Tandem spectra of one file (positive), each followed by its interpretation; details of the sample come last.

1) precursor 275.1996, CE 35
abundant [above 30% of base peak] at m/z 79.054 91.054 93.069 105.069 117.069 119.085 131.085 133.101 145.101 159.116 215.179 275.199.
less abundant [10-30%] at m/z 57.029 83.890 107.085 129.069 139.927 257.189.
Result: Ion formula C18H27O2+; adduct and structure open. Possibly formed in the source. RT = 1.9 min.
Assigned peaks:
275.199 C18H27O2+ precursor
257.189 C18H25O+ (loss of H2O)
215.179 C16H23+ (loss of C2H4O2)
159.116 C12H15+
145.101 C11H13+
133.101 C10H13+
131.085 C10H11+
129.069 C10H9+
119.085 C9H11+
117.069 C9H9+
107.085 C8H11+
105.069 C8H9+
93.069 C7H9+
91.054 C7H7+
79.054 C6H7+

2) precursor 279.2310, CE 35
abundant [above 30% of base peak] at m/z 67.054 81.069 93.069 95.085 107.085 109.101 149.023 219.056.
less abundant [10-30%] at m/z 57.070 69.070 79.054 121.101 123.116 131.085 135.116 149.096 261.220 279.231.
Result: Ion formula C18H31O2+; adduct and structure open. RT = 1.9 min.
Assigned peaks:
279.231 C18H31O2+ precursor
261.220 C18H29O+ (loss of H2O)
149.096 C10H13O+
135.116 C10H15+
131.085 C10H11+
123.116 C9H15+
121.101 C9H13+
109.101 C8H13+
107.085 C8H11+
95.085 C7H11+
93.069 C7H9+
81.069 C6H9+
79.054 C6H7+
69.070 C5H9+
67.054 C5H7+
57.070 C4H9+

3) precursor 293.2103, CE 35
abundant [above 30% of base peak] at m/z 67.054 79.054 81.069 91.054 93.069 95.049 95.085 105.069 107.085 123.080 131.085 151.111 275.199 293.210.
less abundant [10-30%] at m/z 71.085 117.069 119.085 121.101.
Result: Ion formula C18H29O3+; adduct and structure open. RT = 1.9 min.
Assigned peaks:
293.210 C18H29O3+ precursor
275.199 C18H27O2+ (loss of H2O)
151.111 C10H15O+
131.085 C10H11+
123.080 C8H11O+
121.101 C9H13+
119.085 C9H11+
117.069 C9H9+
107.085 C8H11+
105.069 C8H9+
95.085 C7H11+
95.049 C6H7O+
93.069 C7H9+
91.054 C7H7+
81.069 C6H9+
79.054 C6H7+
71.085 C5H11+
67.054 C5H7+

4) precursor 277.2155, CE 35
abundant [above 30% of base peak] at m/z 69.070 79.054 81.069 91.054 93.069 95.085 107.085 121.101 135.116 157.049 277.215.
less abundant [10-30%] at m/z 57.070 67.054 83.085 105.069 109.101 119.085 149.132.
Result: Ion formula C18H29O2+; adduct and structure open. RT = 1.9 min.
Assigned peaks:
277.215 C18H29O2+ precursor
149.132 C11H17+
135.116 C10H15+
121.101 C9H13+
119.085 C9H11+
109.101 C8H13+
107.085 C8H11+
105.069 C8H9+
95.085 C7H11+
93.069 C7H9+
91.054 C7H7+
83.085 C6H11+
81.069 C6H9+
79.054 C6H7+
69.070 C5H9+
67.054 C5H7+
57.070 C4H9+

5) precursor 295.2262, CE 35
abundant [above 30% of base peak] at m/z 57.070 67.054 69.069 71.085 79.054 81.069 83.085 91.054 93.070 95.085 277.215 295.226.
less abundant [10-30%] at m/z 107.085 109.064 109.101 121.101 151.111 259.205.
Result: Ion formula C18H31O3+; adduct and structure open. RT = 1.9 min.
Assigned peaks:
295.226 C18H31O3+ precursor
277.215 C18H29O2+ (loss of H2O)
259.205 C18H27O+ (loss of 2 H2O)
151.111 C10H15O+
121.101 C9H13+
109.101 C8H13+
109.064 C7H9O+
107.085 C8H11+
95.085 C7H11+
93.070 C7H9+
91.054 C7H7+
83.085 C6H11+
81.069 C6H9+
79.054 C6H7+
71.085 C5H11+
69.069 C5H9+
67.054 C5H7+
57.070 C4H9+

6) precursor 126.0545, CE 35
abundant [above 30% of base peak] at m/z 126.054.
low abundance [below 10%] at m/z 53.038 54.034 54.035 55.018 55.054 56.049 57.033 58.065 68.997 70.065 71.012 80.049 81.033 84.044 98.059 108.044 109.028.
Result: Likely formula C6H7NO2 ([M+H]+, ion C6H8NO2+). RT = 2.0 min.
Assigned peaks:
126.054 C6H8NO2+ precursor
109.028 C6H5O2+ (loss of NH3)
108.044 C6H6NO+ (loss of H2O)
98.059 C5H8NO+ (loss of CO)
84.044 C4H6NO+ (loss of C2H2O)
81.033 C5H5O+ (loss of CH3NO)
80.049 C5H6N+ (loss of CH2O2)
71.012 C3H3O2+ (loss of C3H5N)
70.065 C4H8N+ (loss of C2O2)
68.997 C3HO2+ (loss of C3H7N)
57.033 C3H5O+ (loss of C3H3NO)
56.049 C3H6N+ (loss of C3H2O2)
55.054 C4H7+ (loss of C2HNO2)
55.018 C3H3O+ (loss of C3H5NO)
54.034 C3H4N+ (loss of C3H4O2)
53.038 C4H5+ (loss of C2H3NO2)
Possible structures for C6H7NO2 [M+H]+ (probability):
0.06 2-methyl-4H-1,4-oxazepin-5-one, CC1=CNC(=O)C=CO1
0.04 Cc1occc(=O)c1N (in silico)
0.03 Cc1c(N)occc1=O (in silico)
0.87 something else

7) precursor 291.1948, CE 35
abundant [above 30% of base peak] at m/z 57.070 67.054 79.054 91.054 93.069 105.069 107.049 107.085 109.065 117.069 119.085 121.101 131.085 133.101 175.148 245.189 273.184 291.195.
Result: Ion formula C18H27O3+; adduct and structure open. RT = 2.0 min.
Assigned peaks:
291.195 C18H27O3+ precursor
273.184 C18H25O2+ (loss of H2O)
245.189 C17H25O+ (loss of CH2O2)
175.148 C13H19+
133.101 C10H13+
131.085 C10H11+
121.101 C9H13+
119.085 C9H11+
117.069 C9H9+
109.065 C7H9O+
107.085 C8H11+
107.049 C7H7O+
105.069 C8H9+
93.069 C7H9+
91.054 C7H7+
79.054 C6H7+
67.054 C5H7+
57.070 C4H9+

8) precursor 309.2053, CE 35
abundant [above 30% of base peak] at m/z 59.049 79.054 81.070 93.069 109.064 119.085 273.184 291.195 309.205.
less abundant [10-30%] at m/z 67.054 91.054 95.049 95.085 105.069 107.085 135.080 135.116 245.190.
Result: Ion formula C18H29O4+; adduct and structure open. RT = 2.0 min.
Assigned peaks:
309.205 C18H29O4+ precursor
291.195 C18H27O3+ (loss of H2O)
273.184 C18H25O2+ (loss of 2 H2O)
245.190 C17H25O+ (loss of CH2O2 + H2O)
135.116 C10H15+
135.080 C9H11O+
119.085 C9H11+
109.064 C7H9O+
107.085 C8H11+
105.069 C8H9+
95.085 C7H11+
95.049 C6H7O+
93.069 C7H9+
91.054 C7H7+
81.070 C6H9+
79.054 C6H7+
67.054 C5H7+
59.049 C3H7O+

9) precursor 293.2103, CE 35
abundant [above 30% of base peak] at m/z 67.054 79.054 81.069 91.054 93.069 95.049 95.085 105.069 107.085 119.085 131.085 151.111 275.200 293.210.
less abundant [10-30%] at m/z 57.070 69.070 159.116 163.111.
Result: Ion formula C18H29O3+; adduct and structure open. RT = 2.0 min.
Assigned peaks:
293.210 C18H29O3+ precursor
275.200 C18H27O2+ (loss of H2O)
163.111 C11H15O+
159.116 C12H15+
151.111 C10H15O+
131.085 C10H11+
119.085 C9H11+
107.085 C8H11+
105.069 C8H9+
95.085 C7H11+
95.049 C6H7O+
93.069 C7H9+
91.054 C7H7+
81.069 C6H9+
79.054 C6H7+
69.070 C5H9+
67.054 C5H7+
57.070 C4H9+

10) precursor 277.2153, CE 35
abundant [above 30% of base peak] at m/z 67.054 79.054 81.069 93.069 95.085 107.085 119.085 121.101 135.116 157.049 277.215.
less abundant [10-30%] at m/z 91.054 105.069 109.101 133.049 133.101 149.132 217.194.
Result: Ion formula C18H29O2+; adduct and structure open. RT = 2.0 min.
Assigned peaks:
277.215 C18H29O2+ precursor
217.194 C16H25+ (loss of C2H4O2)
149.132 C11H17+
135.116 C10H15+
133.101 C10H13+
121.101 C9H13+
119.085 C9H11+
109.101 C8H13+
107.085 C8H11+
105.069 C8H9+
95.085 C7H11+
93.069 C7H9+
91.054 C7H7+
81.069 C6H9+
79.054 C6H7+
67.054 C5H7+

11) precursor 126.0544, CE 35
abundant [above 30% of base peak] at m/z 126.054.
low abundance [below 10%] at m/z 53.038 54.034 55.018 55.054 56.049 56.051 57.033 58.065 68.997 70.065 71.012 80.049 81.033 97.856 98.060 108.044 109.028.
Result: Likely formula C6H7NO2 ([M+H]+, ion C6H8NO2+). RT = 2.0 min.
Assigned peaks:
126.054 C6H8NO2+ precursor
109.028 C6H5O2+ (loss of NH3)
108.044 C6H6NO+ (loss of H2O)
98.060 C5H8NO+ (loss of CO)
81.033 C5H5O+ (loss of CH3NO)
80.049 C5H6N+ (loss of CH2O2)
71.012 C3H3O2+ (loss of C3H5N)
70.065 C4H8N+ (loss of C2O2)
68.997 C3HO2+ (loss of C3H7N)
57.033 C3H5O+ (loss of C3H3NO)
56.049 C3H6N+ (loss of C3H2O2)
55.054 C4H7+ (loss of C2HNO2)
55.018 C3H3O+ (loss of C3H5NO)
54.034 C3H4N+ (loss of C3H4O2)
53.038 C4H5+ (loss of C2H3NO2)
Possible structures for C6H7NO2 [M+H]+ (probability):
0.06 2-methyl-4H-1,4-oxazepin-5-one, CC1=CNC(=O)C=CO1
0.04 Cc1occc(=O)c1N (in silico)
0.03 Cc1c(N)occc1=O (in silico)
0.87 something else

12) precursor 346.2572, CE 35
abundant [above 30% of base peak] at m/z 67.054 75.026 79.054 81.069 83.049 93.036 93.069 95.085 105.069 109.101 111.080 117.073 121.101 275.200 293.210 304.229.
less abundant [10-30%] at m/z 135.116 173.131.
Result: Likely formula C18H32O5 ([M+NH4]+, ion C18H36NO5+). RT = 2.0 min.
Assigned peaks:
293.210 C18H29O3+ (loss of 2 H2O + NH3)
275.200 C18H27O2+ (loss of H9NO3)
173.131 C13H17+
135.116 C10H15+
121.101 C9H13+
111.080 C7H11O+
109.101 C8H13+
105.069 C8H9+
95.085 C7H11+
93.069 C7H9+
83.049 C5H7O+
81.069 C6H9+
79.054 C6H7+
67.054 C5H7+

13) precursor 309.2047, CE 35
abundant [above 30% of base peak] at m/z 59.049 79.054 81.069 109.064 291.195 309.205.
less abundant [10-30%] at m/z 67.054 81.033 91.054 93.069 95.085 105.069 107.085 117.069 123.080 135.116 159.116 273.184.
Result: Ion formula C18H29O4+; adduct and structure open. RT = 2.0 min.
Assigned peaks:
309.205 C18H29O4+ precursor
291.195 C18H27O3+ (loss of H2O)
273.184 C18H25O2+ (loss of 2 H2O)
159.116 C12H15+
135.116 C10H15+
123.080 C8H11O+
117.069 C9H9+
109.064 C7H9O+
107.085 C8H11+
105.069 C8H9+
95.085 C7H11+
93.069 C7H9+
91.054 C7H7+
81.069 C6H9+
81.033 C5H5O+
79.054 C6H7+
67.054 C5H7+
59.049 C3H7O+

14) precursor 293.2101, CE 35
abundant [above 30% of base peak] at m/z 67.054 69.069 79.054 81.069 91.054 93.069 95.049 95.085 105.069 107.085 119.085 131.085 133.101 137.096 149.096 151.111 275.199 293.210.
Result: Ion formula C18H29O3+; adduct and structure open. Likely class: Fatty Acyls. RT = 2.0 min.
Assigned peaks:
293.210 C18H29O3+ precursor
275.199 C18H27O2+ (loss of H2O)
151.111 C10H15O+
149.096 C10H13O+
137.096 C9H13O+
133.101 C10H13+
131.085 C10H11+
119.085 C9H11+
107.085 C8H11+
105.069 C8H9+
95.085 C7H11+
95.049 C6H7O+
93.069 C7H9+
91.054 C7H7+
81.069 C6H9+
79.054 C6H7+
69.069 C5H9+
67.054 C5H7+

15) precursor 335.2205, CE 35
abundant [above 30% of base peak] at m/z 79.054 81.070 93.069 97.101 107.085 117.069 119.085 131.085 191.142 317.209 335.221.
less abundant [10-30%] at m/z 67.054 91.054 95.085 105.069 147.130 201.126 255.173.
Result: Ion formula C20H31O4+; adduct and structure open. RT = 2.1 min.
Assigned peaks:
335.221 C20H31O4+ precursor
317.209 C20H29O3+ (loss of H2O)
255.173 C18H23O+ (loss of C2H8O3)
201.126 C14H17O+
191.142 C13H19O+
131.085 C10H11+
119.085 C9H11+
117.069 C9H9+
107.085 C8H11+
105.069 C8H9+
97.101 C7H13+
95.085 C7H11+
93.069 C7H9+
91.054 C7H7+
81.070 C6H9+
79.054 C6H7+
67.054 C5H7+
Possible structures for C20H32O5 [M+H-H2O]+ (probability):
0.30 Prostaglandin E2, CCCCCC(O)C=CC1C(O)CC(=O)C1CC=CCCCC(=O)O
0.24 PGI2, CCCCCC(O)C=CC1C(O)CC2OC(=CCCCC(=O)O)CC21
0.07 Prostaglandin H2, CCCCCC(O)C=CC1C2CC(OO2)C1CC=CCCCC(=O)O
0.39 something else

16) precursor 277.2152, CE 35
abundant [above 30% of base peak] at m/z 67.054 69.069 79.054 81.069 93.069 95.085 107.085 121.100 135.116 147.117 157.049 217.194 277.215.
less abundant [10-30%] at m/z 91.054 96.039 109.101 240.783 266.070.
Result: Ion formula C18H29O2+; adduct and structure open. RT = 2.1 min.
Assigned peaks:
277.215 C18H29O2+ precursor
217.194 C16H25+ (loss of C2H4O2)
147.117 C11H15+
135.116 C10H15+
121.100 C9H13+
109.101 C8H13+
107.085 C8H11+
95.085 C7H11+
93.069 C7H9+
91.054 C7H7+
81.069 C6H9+
79.054 C6H7+
69.069 C5H9+
67.054 C5H7+

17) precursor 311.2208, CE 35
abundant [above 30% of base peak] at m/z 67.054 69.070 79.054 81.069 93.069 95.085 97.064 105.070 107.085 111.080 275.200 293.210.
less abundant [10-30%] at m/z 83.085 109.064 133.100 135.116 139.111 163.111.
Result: Ion formula C18H31O4+; adduct and structure open. Likely class: Fatty Acyls. RT = 2.1 min.
Assigned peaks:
293.210 C18H29O3+ (loss of H2O)
275.200 C18H27O2+ (loss of 2 H2O)
163.111 C11H15O+
139.111 C9H15O+
135.116 C10H15+
133.100 C10H13+
111.080 C7H11O+
109.064 C7H9O+
107.085 C8H11+
105.070 C8H9+
97.064 C6H9O+
95.085 C7H11+
93.069 C7H9+
83.085 C6H11+
81.069 C6H9+
79.054 C6H7+
69.070 C5H9+
67.054 C5H7+

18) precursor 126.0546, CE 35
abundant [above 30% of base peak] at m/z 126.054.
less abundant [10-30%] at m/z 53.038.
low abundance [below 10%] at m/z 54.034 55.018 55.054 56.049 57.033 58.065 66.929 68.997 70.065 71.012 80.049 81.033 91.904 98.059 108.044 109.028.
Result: Likely formula C6H7NO2 ([M+H]+, ion C6H8NO2+). RT = 2.1 min.
Assigned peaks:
126.054 C6H8NO2+ precursor
109.028 C6H5O2+ (loss of NH3)
108.044 C6H6NO+ (loss of H2O)
98.059 C5H8NO+ (loss of CO)
81.033 C5H5O+ (loss of CH3NO)
80.049 C5H6N+ (loss of CH2O2)
71.012 C3H3O2+ (loss of C3H5N)
70.065 C4H8N+ (loss of C2O2)
68.997 C3HO2+ (loss of C3H7N)
57.033 C3H5O+ (loss of C3H3NO)
56.049 C3H6N+ (loss of C3H2O2)
55.054 C4H7+ (loss of C2HNO2)
55.018 C3H3O+ (loss of C3H5NO)
54.034 C3H4N+ (loss of C3H4O2)
53.038 C4H5+ (loss of C2H3NO2)
Possible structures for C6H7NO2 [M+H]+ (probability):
0.06 2-methyl-4H-1,4-oxazepin-5-one, CC1=CNC(=O)C=CO1
0.04 Cc1occc(=O)c1N (in silico)
0.03 Cc1c(N)occc1=O (in silico)
0.87 something else

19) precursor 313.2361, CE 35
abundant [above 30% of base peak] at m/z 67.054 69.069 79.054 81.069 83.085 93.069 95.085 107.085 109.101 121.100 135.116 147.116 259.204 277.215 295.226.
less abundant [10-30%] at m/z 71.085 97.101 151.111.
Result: Ion formula C18H33O4+; adduct and structure open. RT = 2.1 min.
Assigned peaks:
295.226 C18H31O3+ (loss of H2O)
277.215 C18H29O2+ (loss of 2 H2O)
259.204 C18H27O+ (loss of 3 H2O)
151.111 C10H15O+
147.116 C11H15+
135.116 C10H15+
121.100 C9H13+
109.101 C8H13+
107.085 C8H11+
97.101 C7H13+
95.085 C7H11+
93.069 C7H9+
83.085 C6H11+
81.069 C6H9+
79.054 C6H7+
71.085 C5H11+
69.069 C5H9+
67.054 C5H7+

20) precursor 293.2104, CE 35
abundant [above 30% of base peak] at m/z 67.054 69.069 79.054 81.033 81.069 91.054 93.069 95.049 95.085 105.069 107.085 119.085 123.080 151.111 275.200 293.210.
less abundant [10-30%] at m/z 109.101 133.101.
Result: Ion formula C18H29O3+; adduct and structure open. Likely class: Fatty Acyls. RT = 2.1 min.
Assigned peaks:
293.210 C18H29O3+ precursor
275.200 C18H27O2+ (loss of H2O)
151.111 C10H15O+
133.101 C10H13+
123.080 C8H11O+
119.085 C9H11+
109.101 C8H13+
107.085 C8H11+
105.069 C8H9+
95.085 C7H11+
95.049 C6H7O+
93.069 C7H9+
91.054 C7H7+
81.069 C6H9+
81.033 C5H5O+
79.054 C6H7+
69.069 C5H9+
67.054 C5H7+

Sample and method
Organism: Homo sapiens
Mass spectrometer: Obitrap ID-X Tribrid
Method: HILIC, positive ESI, metabolomics
Material: tibial bone
Time: 2-10 days (fresh, pre-placement)
Clinical group: deceased body donor
Decomposition stage: Fresh
Title: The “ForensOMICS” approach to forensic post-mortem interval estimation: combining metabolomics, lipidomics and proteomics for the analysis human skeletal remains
